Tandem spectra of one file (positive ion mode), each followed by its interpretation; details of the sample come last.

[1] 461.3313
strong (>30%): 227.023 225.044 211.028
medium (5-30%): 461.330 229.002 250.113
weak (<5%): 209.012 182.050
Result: No annotation. Retention 1059 s.

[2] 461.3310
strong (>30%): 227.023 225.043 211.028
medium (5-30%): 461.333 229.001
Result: Not annotated. Retention 1075 s.

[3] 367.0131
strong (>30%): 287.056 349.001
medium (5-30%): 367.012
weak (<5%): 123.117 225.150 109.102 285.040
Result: Ion C15H11O9S+, likely [M+H]+ of C15H10O9S; structure open. (p = 0.94). Retention 1082 s.
Annotated peaks: 287.056: C15H11O6+ (SO3 lost); 349.001: C15H9O8S+ (H2O lost); 367.012: C15H11O9S+ precursor

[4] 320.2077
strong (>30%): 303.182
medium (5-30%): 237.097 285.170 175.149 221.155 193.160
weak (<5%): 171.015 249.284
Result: The ion is best explained as C15H30NO6+. Retention 1102 s.
Annotated peaks: 175.149: C13H19+ (C2H11NO6 lost); 193.160: C13H21O+ (C2H9NO5 lost); 221.155: C14H21O2+ (CH9NO4 lost); 285.170: C15H25O5+ (H2O + NH3 lost); 303.182: C15H27O6+ (NH3 lost)

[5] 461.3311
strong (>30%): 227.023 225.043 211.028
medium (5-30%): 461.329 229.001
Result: No annotation. Retention 1140 s.

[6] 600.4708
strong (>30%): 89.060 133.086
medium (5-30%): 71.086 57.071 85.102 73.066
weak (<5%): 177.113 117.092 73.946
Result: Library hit: Polidocanol; C30H62O10; [M+NH4]+; CCCCCCCCCCCCOCCOCCOCCOCCOCCOCCOCCOCCOCCO. Chain, branch and double-bond positions are not determined. Belongs to Organooxygen compounds. Retention 1151 s.
Annotated peaks: 57.071: C4H9+; 71.086: C5H11+; 73.066: C4H9O+; 85.102: C6H13+; 89.060: C4H9O2+; 117.092: C6H13O2+; 133.086: C6H13O3+; 177.113: C8H17O4+

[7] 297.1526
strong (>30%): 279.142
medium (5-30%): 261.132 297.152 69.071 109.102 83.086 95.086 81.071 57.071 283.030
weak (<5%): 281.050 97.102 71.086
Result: Level 4: C16H24O3S | [M+H]+. Retention 1155 s.
Annotated peaks: 57.071: C4H9+; 69.071: C5H9+; 81.071: C6H9+; 83.086: C6H11+; 95.086: C7H11+; 109.102: C8H13+ (C8H12O3S lost); 261.132: C16H21OS+ (2 H2O lost); 279.142: C16H23O2S+ (H2O lost); 297.152: C16H25O3S+ precursor

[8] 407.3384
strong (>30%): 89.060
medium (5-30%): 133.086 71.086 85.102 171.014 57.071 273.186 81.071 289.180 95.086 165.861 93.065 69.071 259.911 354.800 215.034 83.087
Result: Formula C22H46O6, ion [M+H]+. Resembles Laureth-5 (CCCCCCCCCCCCOCCOCCOCCOCCOCCO) but not peak for peak; possibly an isomer. Chain isomers are possible. Compound class: Organic oxygen compounds / Organooxygen compounds. Retention 1171 s.
Annotated peaks: 57.071: C4H9+; 69.071: C5H9+; 71.086: C5H11+; 83.087: C6H11+; 85.102: C6H13+

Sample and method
Organism or sample type: Mus musculus
Instrument: Q-Exactive
Study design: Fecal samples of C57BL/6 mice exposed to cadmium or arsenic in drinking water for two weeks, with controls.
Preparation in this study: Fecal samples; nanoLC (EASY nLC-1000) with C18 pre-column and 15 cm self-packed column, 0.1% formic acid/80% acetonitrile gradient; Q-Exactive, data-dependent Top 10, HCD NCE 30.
This injection: method: nanoLC Q-Exactive positive DDA; medium: drinking water; strain: C57BL/6; time: 2 weeks exposure; material: feces
Title: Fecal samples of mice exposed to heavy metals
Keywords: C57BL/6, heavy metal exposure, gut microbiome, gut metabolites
